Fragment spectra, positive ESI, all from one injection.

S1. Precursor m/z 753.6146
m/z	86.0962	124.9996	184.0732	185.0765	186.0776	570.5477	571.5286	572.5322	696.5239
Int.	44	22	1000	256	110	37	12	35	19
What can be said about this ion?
Not annotated. tR 26.5 min.

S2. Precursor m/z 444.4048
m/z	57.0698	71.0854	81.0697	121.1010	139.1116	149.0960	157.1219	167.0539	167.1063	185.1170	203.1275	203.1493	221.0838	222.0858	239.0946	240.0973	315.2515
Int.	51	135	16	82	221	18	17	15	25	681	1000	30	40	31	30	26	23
label	C4H9+	C5H11+	-	C9H13+	C9H15O+	-	-	-	-	C10H17O3+	C10H19O4+	-	-	-	-	-	-
What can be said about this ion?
Composition C26H54NO4+; not identified further. Likely class: Fatty Acyls. (p = 1.00). tR 26.5 min.

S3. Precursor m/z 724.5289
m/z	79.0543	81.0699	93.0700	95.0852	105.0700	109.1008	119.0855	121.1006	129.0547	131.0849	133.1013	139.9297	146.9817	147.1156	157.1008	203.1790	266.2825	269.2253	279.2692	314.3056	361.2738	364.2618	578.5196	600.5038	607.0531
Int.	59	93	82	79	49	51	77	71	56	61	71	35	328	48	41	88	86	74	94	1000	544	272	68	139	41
label	C6H7+	C6H9+	C7H9+	C7H11+	C8H9+	C8H13+	C9H11+	C9H13+	C6H9O3+	C10H11+	C10H13+	-	-	C11H15+	C12H13+	C15H23+	C18H36N+	C20H29+	-	C19H40NO2+	C23H37O3+	C25H34NO+	-	-	-
Which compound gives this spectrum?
Composition C41H75NO7P+; not identified further. Likely class: Glycerophospholipids. (p = 0.97). tR 26.5 min.

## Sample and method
Sample origin: Homo sapiens
Acquired on: Orbitrap Eclipse
Material: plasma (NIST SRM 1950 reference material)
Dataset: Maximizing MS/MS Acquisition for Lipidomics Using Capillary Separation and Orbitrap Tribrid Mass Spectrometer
Tags: lipidomics, nanoLC, tribrid instrument
